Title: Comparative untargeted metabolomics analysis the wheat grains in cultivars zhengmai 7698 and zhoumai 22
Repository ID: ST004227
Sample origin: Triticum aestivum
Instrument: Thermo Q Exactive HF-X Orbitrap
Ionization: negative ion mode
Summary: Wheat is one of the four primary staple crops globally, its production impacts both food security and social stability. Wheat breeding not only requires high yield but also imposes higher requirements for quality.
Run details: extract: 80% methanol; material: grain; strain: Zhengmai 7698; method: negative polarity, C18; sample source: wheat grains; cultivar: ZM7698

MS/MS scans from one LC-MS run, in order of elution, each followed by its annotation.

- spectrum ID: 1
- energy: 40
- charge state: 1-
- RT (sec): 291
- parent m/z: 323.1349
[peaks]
59.013/100 = C2H3O2-
71.012/52 = C3H3O2-
73.029/16 = C3H5O2-
85.029/21 = C4H5O2-
89.023/71 = C3H5O3-
101.024/41 = C4H5O3-
113.024/33 = C5H5O3-
119.035/30 = C4H7O4-
125.024/15 = C6H5O3-
133.082/10
143.035/14
179.057/13
300.995/22
323.139/24
END
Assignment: The ion is C13H23O9-. Confidence 1.00.

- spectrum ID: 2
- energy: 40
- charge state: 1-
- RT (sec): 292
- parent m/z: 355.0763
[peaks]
59.013/10 = C2H3O2-
68.995/60 = CF3-
81.982/9
89.024/10 = C3H5O3-
112.984/100 = C2F3O2-
113.023/7 = C5H5O3-
193.051/11
216.885/8
300.977/40
END
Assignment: The ion is C12H14F3N2O7-. Another ion of the same compound would help confirm this. Confidence 0.91.

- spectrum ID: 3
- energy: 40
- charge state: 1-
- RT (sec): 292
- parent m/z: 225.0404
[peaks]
59.013/8 = C2H3O2-
70.993/8
71.013/8 = C3H3O2-
82.029/9
89.023/22 = C3H5O3-
92.995/25
111.005/18
121.028/45 = C7H5O2-
123.009/17
130.993/9
138.031/37 = C7H6O3-•
140.998/12
142.993/17
151.004/12
153.055/100 = C8H9O3-
161.004/8
166.028/7
179.056/10
181.098/21
204.994/10
217.846/8
225.042/11
END
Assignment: The ion is C10H9O6-. Confidence 0.99.

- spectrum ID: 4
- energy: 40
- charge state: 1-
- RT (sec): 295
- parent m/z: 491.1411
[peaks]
51.014/3
59.013/8 = C2H3O2-
89.024/8 = C3H5O3-
108.021/18 = C6H4O2-•
115.157/4
123.046/19
143.035/5
146.150/4
152.010/47 = C7H4O4-•
167.034/100 = C8H7O4-
210.767/4
220.824/17
300.987/5
453.095/4
END
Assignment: The ion is C20H27O14-. Confidence 1.00.

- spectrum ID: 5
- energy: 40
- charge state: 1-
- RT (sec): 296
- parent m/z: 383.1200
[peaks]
59.013/55 = C2H3O2-
71.013/86 = C3H3O2-
73.029/55 = C3H5O2-
85.029/39 = C4H5O2-
89.024/70 = C3H5O3-
101.023/100 = C4H5O3-
113.024/60 = C5H5O3-
119.035/19
125.024/21 = C6H5O3-
131.035/26 = C5H7O4-
148.939/20
161.033/20
161.047/51
162.107/20
193.051/24
205.025/29
221.068/44
221.105/40
300.984/29
315.075/47
341.114/20
383.118/64 = precursor
END
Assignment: The ion is C14H23O12-. Confidence 0.99.

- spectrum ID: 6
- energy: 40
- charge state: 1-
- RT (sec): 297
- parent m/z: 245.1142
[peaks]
116.071/64 = C5H10NO2-
128.034/100 = C5H6NO3-
138.056/13 = C7H8NO2-
152.998/8
176.961/10
176.999/9
183.116/10
204.992/7
209.095/11
227.106/16
230.933/9
245.117/14
END
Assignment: The ion is C10H17N2O5-. Confidence 1.00.

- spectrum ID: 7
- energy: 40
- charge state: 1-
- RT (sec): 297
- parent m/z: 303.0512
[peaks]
57.034/12 = C3H5O-
71.013/10 = C3H3O2-
125.023/100 = C6H5O3-
154.993/14
177.019/70 = C9H5O4-
214.081/12
215.891/21
215.938/18
235.119/13
300.991/18
END
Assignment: The ion is C15H11O7-. Confidence 0.99.

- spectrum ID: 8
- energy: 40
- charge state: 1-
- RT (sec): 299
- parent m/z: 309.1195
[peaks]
59.013/39 = C2H3O2-
71.013/16 = C3H3O2-
71.050/1
75.008/2 = C2H3O3-
85.028/4 = C4H5O2-
89.023/26 = C3H5O3-
95.013/1
101.023/15 = C4H5O3-
113.023/10 = C5H5O3-
119.034/14 = C4H7O4-
128.034/4
129.056/1
143.035/1
146.081/9
147.067/1
179.057/2
180.067/2
213.888/12
217.122/2
241.090/2 = C8H17O8-
301.005/2
309.119/100 = precursor
END
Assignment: C12H21O9-; most likely C12H22O9 as [M-H]-. No structure assigned. Confidence 0.96.

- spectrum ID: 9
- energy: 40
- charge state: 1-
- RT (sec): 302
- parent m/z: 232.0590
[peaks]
72.008/7 = C2H2NO2-
147.044/33 = C9H7O2- (piece *C(Cc1ccccc1)C(=O)O)
164.049/3
164.071/100 = C9H10NO2-
186.115/3
232.059/8 = precursor
END
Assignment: C9H11NO2, seen as [M-H+HCOONa]-; assigned to Phenylalanine, NC(Cc1ccccc1)C(=O)O. Another ion of the same compound would help confirm this. Confidence 0.90.

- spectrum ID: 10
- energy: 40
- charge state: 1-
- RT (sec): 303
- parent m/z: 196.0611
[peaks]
108.044/2
120.044/6 = C7H6NO-
128.034/2
131.995/2
136.040/4 = C7H6NO2-
148.039/100 = C8H6NO2-
166.050/7 = C8H8NO3-
178.050/5 = C9H8NO3-
196.061/83 = precursor
END
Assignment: Ion formula probably C9H10NO4-. Confidence 0.84.

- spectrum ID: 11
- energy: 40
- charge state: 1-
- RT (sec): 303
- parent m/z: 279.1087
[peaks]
58.005/2
59.013/53 = C2H3O2-
71.013/26 = C3H3O2-
72.992/2 = C2HO3-
85.028/6 = C4H5O2-
89.023/42 = C3H5O3-
95.013/3 = C5H3O2-
96.960/3
99.044/20 = C5H7O2-
101.023/19 = C4H5O3-
113.023/15 = C5H5O3-
117.054/16 = C5H9O3-
119.034/22 = C4H7O4-
134.036/5 = C8H6O2-•
149.061/5
151.040/2
161.047/4
179.055/8 = C6H11O6-
211.060/7 = C10H11O5-
214.070/13
214.096/6
279.108/100 = precursor
END
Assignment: The ion is C11H19O8-. Confidence 1.00.

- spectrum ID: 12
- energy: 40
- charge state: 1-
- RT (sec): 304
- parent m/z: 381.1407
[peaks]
57.033/59 = C3H5O-
59.013/83 = C2H3O2-
71.013/46 = C3H3O2-
89.023/17 = C3H5O3-
99.044/100 = C5H7O2-
101.023/54 = C4H5O3-
113.023/21 = C5H5O3-
125.023/41 = C6H5O3-
143.036/10
146.081/63
147.085/44
161.045/19 = C6H9O5-
173.024/12
217.048/20 = C12H9O4-
219.126/10
237.098/72
269.162/24
279.109/33
308.204/10
309.144/12
335.080/13
351.203/45
END
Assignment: C15H25O11-; most likely C15H26O11 as [M-H]-. No structure assigned. Confidence 0.94.
